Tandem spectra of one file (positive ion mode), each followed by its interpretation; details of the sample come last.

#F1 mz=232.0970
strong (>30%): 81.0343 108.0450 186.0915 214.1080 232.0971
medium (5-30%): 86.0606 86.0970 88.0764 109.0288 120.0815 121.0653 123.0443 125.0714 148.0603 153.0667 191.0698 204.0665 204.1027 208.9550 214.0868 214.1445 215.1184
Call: Ion formula C13H14NO3+; adduct and structure open. Retention 9.3 min.
Assigned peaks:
- 232.0971 C13H14NO3+ (precursor)
- 214.0868 C13H12NO2+ loss of H2O
- 204.1027 C12H14NO2+ loss of CO
- 204.0665 C11H10NO3+ loss of C2H4
- 186.0915 C12H12NO+ loss of CH2O2
- 123.0443 C7H7O2+ loss of C6H7NO
- 121.0653 C8H9O+ loss of C5H5NO2
- 120.0815 C8H10N+ loss of C5H4O3
- 109.0288 C6H5O2+ loss of C7H9NO
- 108.0450 C6H6NO+ loss of C7H8O2
- 86.0606 C4H8NO+ loss of C9H6O2
- 81.0343 C5H5O+ loss of C8H9NO2

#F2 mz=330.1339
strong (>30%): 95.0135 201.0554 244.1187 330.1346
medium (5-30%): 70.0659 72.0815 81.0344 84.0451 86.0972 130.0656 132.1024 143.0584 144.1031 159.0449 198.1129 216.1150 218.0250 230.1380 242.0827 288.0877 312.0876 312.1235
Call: Likely formula C18H19NO5 ([M+H]+, ion C18H20NO5+). Retention 9.3 min.
Assigned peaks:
- 330.1346 C18H20NO5+ (precursor)
- 312.1235 C18H18NO4+ loss of H2O
- 288.0877 C15H14NO5+ loss of C3H6
- 242.0827 C14H12NO3+ loss of C4H8O2
- 201.0554 C12H9O3+ loss of C6H11NO2
- 198.1129 C10H16NO3+ loss of C8H4O2
- 159.0449 C10H7O2+ loss of C8H13NO3
- 144.1031 C7H14NO2+ loss of C11H6O3
- 132.1024 C6H14NO2+ loss of C12H6O3
- 130.0656 C9H8N+
- 95.0135 C5H3O2+
- 86.0972 C5H12N+
- 84.0451 C4H6NO+
- 81.0344 C5H5O+
- 72.0815 C4H10N+
- 70.0659 C4H8N+

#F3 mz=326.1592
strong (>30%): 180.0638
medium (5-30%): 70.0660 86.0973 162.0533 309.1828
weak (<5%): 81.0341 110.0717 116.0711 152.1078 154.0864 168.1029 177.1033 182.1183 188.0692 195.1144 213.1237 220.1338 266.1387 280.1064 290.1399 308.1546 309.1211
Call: Ion formula C16H24NO6+; adduct and structure open. Retention 9.2 min.
Assigned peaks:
- 220.1338 C13H18NO2+ loss of C3H6O4
- 168.1029 C9H14NO2+ loss of C7H10O4
- 154.0864 C8H12NO2+ loss of C8H12O4
- 86.0973 C5H12N+
- 70.0660 C4H8N+

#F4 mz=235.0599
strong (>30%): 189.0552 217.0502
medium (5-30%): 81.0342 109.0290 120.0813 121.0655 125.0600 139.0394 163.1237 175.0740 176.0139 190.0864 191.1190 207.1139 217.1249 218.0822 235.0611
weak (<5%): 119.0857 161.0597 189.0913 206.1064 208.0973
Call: Likely formula C12H10O5 ([M+H]+, ion C12H11O5+). Retention 9.2 min.
Assigned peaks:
- 235.0611 C12H11O5+ (precursor)
- 217.0502 C12H9O4+ loss of H2O
- 189.0552 C11H9O3+ loss of CH2O2
- 161.0597 C10H9O2+ loss of C2H2O3
- 139.0394 C7H7O3+ loss of C5H4O2
- 121.0655 C8H9O+ loss of C4H2O4
- 109.0290 C6H5O2+ loss of C6H6O3
- 81.0342 C5H5O+ loss of C7H6O4

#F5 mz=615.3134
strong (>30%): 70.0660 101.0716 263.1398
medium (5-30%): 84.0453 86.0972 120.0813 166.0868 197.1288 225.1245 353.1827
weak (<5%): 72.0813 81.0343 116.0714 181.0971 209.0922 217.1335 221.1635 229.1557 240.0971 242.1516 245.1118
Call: Likely formula C30H42N6O8 ([M+H]+, ion C30H43N6O8+). Retention 9.3 min.
Assigned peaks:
- 353.1827 C16H25N4O5+
- 263.1398 C14H19N2O3+
- 225.1245 C11H17N2O3+
- 209.0922 C10H13N2O3+
- 197.1288 C10H17N2O2+
- 166.0868 C9H12NO2+
- 120.0813 C8H10N+
- 101.0716 C4H9N2O+
- 86.0972 C5H12N+
- 84.0453 C4H6NO+
- 70.0660 C4H8N+

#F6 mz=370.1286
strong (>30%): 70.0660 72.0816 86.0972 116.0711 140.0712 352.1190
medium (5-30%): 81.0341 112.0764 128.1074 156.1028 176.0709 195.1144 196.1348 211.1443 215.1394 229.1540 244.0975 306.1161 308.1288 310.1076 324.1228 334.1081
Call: Best formula C20H19NO6 as [M+H]+; not identified further. Retention 9.1 min.
Assigned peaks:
- 352.1190 C20H18NO5+ loss of H2O
- 334.1081 C20H16NO4+ loss of 2 H2O
- 308.1288 C19H18NO3+ loss of CH2O3
- 244.0975 C14H14NO3+ loss of C6H6O3
- 176.0709 C10H10NO2+ loss of C10H10O4
- 156.1028 C8H14NO2+
- 140.0712 C7H10NO2+
- 116.0711 C5H10NO2+
- 112.0764 C6H10NO+
- 86.0972 C5H12N+
- 81.0341 C5H5O+
- 72.0816 C4H10N+
- 70.0660 C4H8N+

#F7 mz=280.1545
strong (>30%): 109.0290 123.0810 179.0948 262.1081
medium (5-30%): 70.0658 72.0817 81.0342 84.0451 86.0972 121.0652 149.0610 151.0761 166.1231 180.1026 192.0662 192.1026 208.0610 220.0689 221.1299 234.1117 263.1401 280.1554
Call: Ion formula C15H22NO4+; adduct and structure open. Retention 9.2 min.
Assigned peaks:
- 280.1554 C15H22NO4+ (precursor)
- 208.0610 C10H10NO4+ loss of C5H12
- 192.1026 C11H14NO2+ loss of C4H8O2
- 192.0662 C10H10NO3+ loss of C5H12O
- 180.1026 C10H14NO2+ loss of C5H8O2
- 179.0948 C10H13NO2+•
- 166.1231 C10H16NO+ loss of C5H6O3
- 151.0761 C9H11O2+ loss of C6H11NO2
- 149.0610 C9H9O2+ loss of C6H13NO2
- 123.0810 C8H11O+ loss of C7H11NO3
- 121.0652 C8H9O+ loss of C7H13NO3
- 109.0290 C6H5O2+ loss of C9H17NO2
- 86.0972 C5H12N+ loss of C10H10O4
- 84.0451 C4H6NO+ loss of C11H16O3
- 81.0342 C5H5O+ loss of C10H17NO3
- 72.0817 C4H10N+
- 70.0658 C4H8N+

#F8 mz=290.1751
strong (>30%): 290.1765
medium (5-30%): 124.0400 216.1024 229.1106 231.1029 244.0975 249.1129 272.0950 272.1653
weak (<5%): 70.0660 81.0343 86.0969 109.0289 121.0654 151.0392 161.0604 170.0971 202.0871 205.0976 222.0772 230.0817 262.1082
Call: Best ion formula, uncertain: C17H24NO3+. Retention 9.1 min.
Assigned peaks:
- 290.1765 C17H24NO3+ (precursor)
- 272.1653 C17H22NO2+ loss of H2O
- 231.1029 C14H15O3+ loss of C3H9N
- 229.1106 C14H15NO2+•
- 216.1024 C13H14NO2+ loss of C4H10O
- 202.0871 C12H12NO2+ loss of C5H12O
- 170.0971 C12H12N+ loss of C5H12O3
- 161.0604 C10H9O2+ loss of C7H15NO
- 151.0392 C8H7O3+ loss of C9H17N
- 124.0400 C6H6NO2+ loss of C11H18O
- 121.0654 C8H9O+ loss of C9H15NO2
- 109.0289 C6H5O2+ loss of C11H19NO
- 86.0969 C5H12N+
- 81.0343 C5H5O+
- 70.0660 C4H8N+

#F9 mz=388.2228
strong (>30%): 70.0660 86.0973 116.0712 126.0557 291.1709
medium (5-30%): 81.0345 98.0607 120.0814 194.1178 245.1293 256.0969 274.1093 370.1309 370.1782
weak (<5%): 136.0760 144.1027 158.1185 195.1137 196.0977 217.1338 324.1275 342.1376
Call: Likely formula C21H29N3O4 ([M+H]+, ion C21H30N3O4+). Retention 9.2 min.
Assigned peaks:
- 291.1709 C16H23N2O3+ loss of C5H7NO
- 274.1093 C15H16NO4+ loss of C6H14N2
- 245.1293 C14H17N2O2+ loss of C7H13NO2
- 217.1338 C13H17N2O+ loss of C8H13NO3
- 196.0977 C10H14NO3+ loss of C11H16N2O
- 194.1178 C11H16NO2+ loss of C10H14N2O2
- 136.0760 C8H10NO+
- 126.0557 C6H8NO2+
- 120.0814 C8H10N+
- 116.0712 C5H10NO2+
- 98.0607 C5H8NO+
- 86.0973 C5H12N+
- 81.0345 C5H5O+
- 70.0660 C4H8N+

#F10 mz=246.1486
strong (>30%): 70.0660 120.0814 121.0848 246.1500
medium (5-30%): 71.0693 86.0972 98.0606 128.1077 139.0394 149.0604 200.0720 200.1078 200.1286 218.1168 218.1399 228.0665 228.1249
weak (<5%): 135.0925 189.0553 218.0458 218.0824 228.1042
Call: Ion formula C15H20NO2+; adduct and structure open. Retention 9.3 min.
Assigned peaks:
- 246.1500 C15H20NO2+ (precursor)
- 200.1078 C13H14NO+ loss of C2H6O
- 149.0604 C9H9O2+ loss of C6H11N
- 128.1077 C7H14NO+ loss of C8H6O
- 120.0814 C8H10N+ loss of C7H10O2
- 98.0606 C5H8NO+ loss of C10H12O
- 86.0972 C5H12N+ loss of C10H8O2
- 70.0660 C4H8N+ loss of C11H12O2

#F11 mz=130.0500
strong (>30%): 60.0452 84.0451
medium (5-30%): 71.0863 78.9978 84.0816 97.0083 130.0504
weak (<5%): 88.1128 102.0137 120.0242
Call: Ion formula C5H8NO3+; adduct and structure open. Retention 9.2 min.
Assigned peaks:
- 130.0504 C5H8NO3+ (precursor)
- 84.0451 C4H6NO+ loss of CH2O2
- 60.0452 C2H6NO+ loss of C3H2O2

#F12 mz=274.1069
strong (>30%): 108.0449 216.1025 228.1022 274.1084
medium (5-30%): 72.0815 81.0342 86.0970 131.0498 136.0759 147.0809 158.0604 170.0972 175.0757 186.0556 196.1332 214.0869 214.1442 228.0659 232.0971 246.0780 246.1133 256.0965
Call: Ion formula C15H16NO4+; adduct and structure open. Retention 9.2 min.
Assigned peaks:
- 274.1084 C15H16NO4+ (precursor)
- 246.1133 C14H16NO3+ loss of CO
- 246.0780 C13H12NO4+ loss of C2H4
- 232.0971 C13H14NO3+ loss of C2H2O
- 228.1022 C14H14NO2+ loss of CH2O2
- 228.0659 C13H10NO3+ loss of C2H6O
- 216.1025 C13H14NO2+ loss of C2H2O2
- 214.0869 C13H12NO2+ loss of C2H4O2
- 186.0556 C11H8NO2+ loss of C4H8O2
- 175.0757 C11H11O2+ loss of C4H5NO2
- 170.0972 C12H12N+ loss of C3H4O4
- 158.0604 C10H8NO+ loss of C5H8O3
- 147.0809 C10H11O+ loss of C5H5NO3
- 136.0759 C8H10NO+ loss of C7H6O3
- 131.0498 C9H7O+ loss of C6H9NO3
- 108.0449 C6H6NO+ loss of C9H10O3
- 81.0342 C5H5O+ loss of C10H11NO3
- 72.0815 C4H10N+

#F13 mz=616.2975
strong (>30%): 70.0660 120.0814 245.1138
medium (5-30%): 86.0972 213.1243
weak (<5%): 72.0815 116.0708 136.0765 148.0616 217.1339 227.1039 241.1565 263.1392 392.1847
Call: Ion formula C30H42N5O9+; adduct and structure open. Likely class: Polypeptides. Retention 9.1 min.
Assigned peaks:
- 245.1138 C10H17N2O5+
- 227.1039 C10H15N2O4+
- 213.1243 C10H17N2O3+
- 120.0814 C8H10N+
- 86.0972 C5H12N+
- 70.0660 C4H8N+

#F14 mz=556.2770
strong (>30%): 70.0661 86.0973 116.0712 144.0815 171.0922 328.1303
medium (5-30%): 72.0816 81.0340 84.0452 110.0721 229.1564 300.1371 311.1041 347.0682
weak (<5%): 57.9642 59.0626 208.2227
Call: Likely formula C28H37N5O7 ([M+H]+, ion C28H38N5O7+). Retention 9.2 min.
Assigned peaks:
- 328.1303 C17H18N3O4+
- 311.1041 C17H15N2O4+
- 300.1371 C18H20O4+•
- 229.1564 C11H21N2O3+
- 171.0922 C11H11N2+
- 144.0815 C10H10N+
- 116.0712 C5H10NO2+
- 110.0721 C5H8N3+
- 86.0973 C5H12N+
- 84.0452 C4H6NO+
- 81.0340 C5H5O+
- 72.0816 C4H10N+
- 70.0661 C4H8N+

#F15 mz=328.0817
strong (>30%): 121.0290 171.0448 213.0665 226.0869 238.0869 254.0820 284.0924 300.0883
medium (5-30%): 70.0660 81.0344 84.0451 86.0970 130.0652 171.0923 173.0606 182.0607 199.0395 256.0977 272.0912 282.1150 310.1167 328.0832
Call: Ion formula C17H14NO6+; adduct and structure open. Retention 9.3 min.
Assigned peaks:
- 328.0832 C17H14NO6+ (precursor)
- 300.0883 C16H14NO5+ loss of CO
- 284.0924 C16H14NO4+ loss of CO2
- 256.0977 C15H14NO3+ loss of C2O3
- 254.0820 C15H12NO3+ loss of C2H2O3
- 238.0869 C15H12NO2+ loss of C2H2O4
- 226.0869 C14H12NO2+ loss of C3H2O4
- 199.0395 C12H7O3+ loss of C5H7NO3
- 182.0607 C12H8NO+ loss of C5H6O5
- 173.0606 C11H9O2+ loss of C6H5NO4
- 171.0448 C11H7O2+ loss of C6H7NO4
- 130.0652 C9H8N+ loss of C8H6O6
- 121.0290 C7H5O2+
- 84.0451 C4H6NO+
- 81.0344 C5H5O+

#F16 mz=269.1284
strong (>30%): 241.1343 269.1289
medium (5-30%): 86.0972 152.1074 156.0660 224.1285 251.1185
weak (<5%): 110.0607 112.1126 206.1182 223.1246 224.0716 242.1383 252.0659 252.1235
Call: Likely formula C16H16N2O2 ([M+H]+, ion C16H17N2O2+). Retention 9.3 min.
Assigned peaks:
- 269.1289 C16H17N2O2+ (precursor)
- 251.1185 C16H15N2O+ loss of H2O
- 241.1343 C15H17N2O+ loss of CO
- 223.1246 C15H15N2+ loss of CH2O2
Structure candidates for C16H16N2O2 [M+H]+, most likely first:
- 0.10 1-butyl-9H-pyrido[3,4-b]indole-3-carboxylic acid, CCCCc1nc(C(=O)O)cc2c1[nH]c1ccccc12
- 0.90 other

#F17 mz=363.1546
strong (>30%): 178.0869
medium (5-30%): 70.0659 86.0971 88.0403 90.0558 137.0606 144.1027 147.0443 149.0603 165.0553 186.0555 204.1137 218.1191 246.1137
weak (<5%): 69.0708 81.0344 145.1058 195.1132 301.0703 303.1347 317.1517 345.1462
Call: Best ion formula, uncertain: C18H23N2O6+. Retention 9.2 min.
Assigned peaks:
- 317.1517 C17H21N2O4+ loss of CH2O2
- 246.1137 C14H16NO3+ loss of C4H7NO3
- 218.1191 C13H16NO2+ loss of C5H7NO4
- 195.1132 C10H15N2O2+ loss of C8H8O4
- 186.0555 C11H8NO2+ loss of C7H15NO4
- 178.0869 C10H12NO2+ loss of C8H11NO4
- 165.0553 C9H9O3+ loss of C9H14N2O3
- 149.0603 C9H9O2+
- 147.0443 C9H7O2+
- 144.1027 C7H14NO2+
- 137.0606 C8H9O2+
- 90.0558 C3H8NO2+
- 88.0403 C3H6NO2+
- 86.0971 C5H12N+
- 81.0344 C5H5O+
- 70.0659 C4H8N+
- 69.0708 C5H9+

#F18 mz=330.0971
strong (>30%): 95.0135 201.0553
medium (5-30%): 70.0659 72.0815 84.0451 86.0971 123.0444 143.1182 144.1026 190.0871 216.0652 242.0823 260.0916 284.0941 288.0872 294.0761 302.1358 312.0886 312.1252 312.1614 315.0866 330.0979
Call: Ion formula C17H16NO6+; adduct and structure open. Retention 9.2 min.
Assigned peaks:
- 330.0979 C17H16NO6+ (precursor)
- 312.0886 C17H14NO5+ loss of H2O
- 288.0872 C15H14NO5+ loss of C2H2O
- 242.0823 C14H12NO3+ loss of C3H4O3
- 201.0553 C12H9O3+ loss of C5H7NO3
- 190.0871 C11H12NO2+ loss of C6H4O4
- 123.0444 C7H7O2+
- 95.0135 C5H3O2+
- 84.0451 C4H6NO+
- 70.0659 C4H8N+

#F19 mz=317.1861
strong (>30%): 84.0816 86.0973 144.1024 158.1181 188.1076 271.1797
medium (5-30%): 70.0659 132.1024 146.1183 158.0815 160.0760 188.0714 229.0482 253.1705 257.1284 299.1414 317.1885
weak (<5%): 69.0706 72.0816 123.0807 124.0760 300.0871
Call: Best ion formula, uncertain: C18H25N2O3+. Retention 9.1 min.
Assigned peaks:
- 317.1885 C18H25N2O3+ (precursor)
- 253.1705 C17H21N2+ loss of CH2O2 + H2O
- 188.1076 C12H14NO+ loss of C6H11NO2
- 188.0714 C11H10NO2+ loss of C7H15NO
- 160.0760 C10H10NO+ loss of C8H15NO2
- 158.1181 C8H16NO2+ loss of C10H9NO
- 158.0815 C7H12NO3+ loss of C11H13N
- 146.1183 C7H16NO2+ loss of C11H9NO
- 144.1024 C7H14NO2+ loss of C11H11NO
- 132.1024 C6H14NO2+ loss of C12H11NO
- 124.0760 C7H10NO+ loss of C11H15NO2
- 123.0807 C8H11O+ loss of C10H14N2O2
- 86.0973 C5H12N+
- 84.0816 C5H10N+
- 72.0816 C4H10N+
- 70.0659 C4H8N+
- 69.0706 C5H9+

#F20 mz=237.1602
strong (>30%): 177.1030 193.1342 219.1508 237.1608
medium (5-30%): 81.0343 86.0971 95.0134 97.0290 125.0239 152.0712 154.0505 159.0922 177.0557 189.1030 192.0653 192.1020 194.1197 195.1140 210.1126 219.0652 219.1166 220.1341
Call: Ion formula C13H21N2O2+; adduct and structure open. Retention 9.2 min.
Assigned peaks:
- 237.1608 C13H21N2O2+ (precursor)
- 220.1341 C13H18NO2+ loss of NH3
- 219.1508 C13H19N2O+ loss of H2O
- 195.1140 C10H15N2O2+ loss of C3H6
- 193.1342 C11H17N2O+ loss of C2H4O
- 192.1020 C11H14NO2+ loss of C2H7N
- 189.1030 C11H13N2O+ loss of C2H8O
- 177.1030 C10H13N2O+ loss of C3H8O
- 159.0922 C10H11N2+ loss of C3H10O2
- 152.0712 C8H10NO2+ loss of C5H11N
- 97.0290 C5H5O2+ loss of C8H16N2
- 95.0134 C5H3O2+ loss of C8H18N2
- 86.0971 C5H12N+ loss of C8H9NO2
- 81.0343 C5H5O+ loss of C8H16N2O

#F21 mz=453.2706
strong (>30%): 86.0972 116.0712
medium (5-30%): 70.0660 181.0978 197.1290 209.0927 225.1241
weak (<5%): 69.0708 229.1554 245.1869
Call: Ion formula C22H37N4O6+; adduct and structure open. Retention 9.1 min.
Assigned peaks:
- 245.1869 C12H25N2O3+
- 225.1241 C11H17N2O3+
- 209.0927 C10H13N2O3+
- 197.1290 C10H17N2O2+
- 181.0978 C9H13N2O2+
- 116.0712 C5H10NO2+
- 86.0972 C5H12N+
- 70.0660 C4H8N+

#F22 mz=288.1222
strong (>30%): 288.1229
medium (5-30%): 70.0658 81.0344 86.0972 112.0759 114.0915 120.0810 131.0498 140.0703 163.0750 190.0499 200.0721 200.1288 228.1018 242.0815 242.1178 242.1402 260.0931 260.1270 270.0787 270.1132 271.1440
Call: Ion formula C16H18NO4+; adduct and structure open. Retention 9.3 min.
Assigned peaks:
- 288.1229 C16H18NO4+ (precursor)
- 270.1132 C16H16NO3+ loss of H2O
- 260.0931 C14H14NO4+ loss of C2H4
- 242.1178 C15H16NO2+ loss of CH2O2
- 242.0815 C14H12NO3+ loss of C2H6O
- 200.0721 C12H10NO2+ loss of C4H8O2
- 190.0499 C10H8NO3+ loss of C6H10O
- 140.0703 C7H10NO2+ loss of C9H8O2
- 131.0498 C9H7O+ loss of C7H11NO3
- 120.0810 C8H10N+ loss of C8H8O4
- 114.0915 C6H12NO+ loss of C10H6O3
- 112.0759 C6H10NO+ loss of C10H8O3
- 86.0972 C5H12N+
- 81.0344 C5H5O+
- 70.0658 C4H8N+

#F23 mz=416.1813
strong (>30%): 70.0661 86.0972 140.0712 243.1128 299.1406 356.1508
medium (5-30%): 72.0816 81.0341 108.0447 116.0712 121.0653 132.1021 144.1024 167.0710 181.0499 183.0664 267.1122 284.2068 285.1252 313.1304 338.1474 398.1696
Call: Best ion formula, uncertain: C21H26N3O6+. Retention 9.2 min.
Assigned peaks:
- 356.1508 C20H22NO5+ loss of CH4N2O
- 299.1406 C17H19N2O3+ loss of C4H7NO3
- 285.1252 C16H17N2O3+ loss of C5H9NO3
- 267.1122 C13H17NO5+•
- 183.0664 C9H11O4+
- 181.0499 C9H9O4+
- 167.0710 C9H11O3+
- 144.1024 C7H14NO2+
- 140.0712 C7H10NO2+
- 132.1021 C6H14NO2+
- 121.0653 C8H9O+
- 116.0712 C5H10NO2+
- 108.0447 C6H6NO+
- 86.0972 C5H12N+
- 81.0341 C5H5O+
- 72.0816 C4H10N+
- 70.0661 C4H8N+

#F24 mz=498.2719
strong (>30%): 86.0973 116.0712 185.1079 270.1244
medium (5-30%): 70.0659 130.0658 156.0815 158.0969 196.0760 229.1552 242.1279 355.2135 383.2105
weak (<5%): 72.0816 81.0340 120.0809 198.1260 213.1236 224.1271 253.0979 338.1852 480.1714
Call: Likely formula C26H35N5O5 ([M+H]+, ion C26H36N5O5+). Likely class: Polypeptides. Retention 9.1 min.
Assigned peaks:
- 383.2105 C21H27N4O3+ loss of C5H9NO2
- 355.2135 C20H27N4O2+ loss of C6H9NO3
- 270.1244 C15H16N3O2+
- 229.1552 C11H21N2O3+
- 196.0760 C13H10NO+
- 185.1079 C12H13N2+
- 158.0969 C11H12N+
- 156.0815 C11H10N+
- 130.0658 C9H8N+
- 116.0712 C5H10NO2+
- 86.0973 C5H12N+
- 70.0659 C4H8N+

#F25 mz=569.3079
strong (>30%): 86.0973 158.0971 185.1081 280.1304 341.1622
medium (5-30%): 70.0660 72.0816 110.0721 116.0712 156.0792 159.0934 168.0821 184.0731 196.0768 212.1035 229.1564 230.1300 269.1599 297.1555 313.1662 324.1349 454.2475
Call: Likely formula C29H40N6O6 ([M+H]+, ion C29H41N6O6+). Retention 9.1 min.
Assigned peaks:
- 454.2475 C24H32N5O4+ loss of C5H9NO2
- 341.1622 C18H21N4O3+
- 324.1349 C18H18N3O3+
- 280.1304 C13H18N3O4+
- 230.1300 C13H16N3O+
- 229.1564 C11H21N2O3+
- 212.1035 C9H14N3O3+
- 196.0768 C13H10NO+
- 185.1081 C12H13N2+
- 184.0731 C7H10N3O3+
- 168.0821 C12H10N+
- 159.0934 C10H11N2+
- 158.0971 C11H12N+
- 116.0712 C5H10NO2+
- 110.0721 C5H8N3+
- 86.0973 C5H12N+
- 72.0816 C4H10N+
- 70.0660 C4H8N+

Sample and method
Source given for the study: cereal vinegar sediment (food)
Mass spectrometer: Q Exactive HF-X
Study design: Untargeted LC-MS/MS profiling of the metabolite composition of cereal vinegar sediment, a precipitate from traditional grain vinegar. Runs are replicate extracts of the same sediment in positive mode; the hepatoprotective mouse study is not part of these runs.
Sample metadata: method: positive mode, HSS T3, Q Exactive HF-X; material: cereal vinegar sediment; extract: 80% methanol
Dataset: LC-MS raw data for cereal vinegar sediments
Tags: cereal vinegar sediment, LC-MS
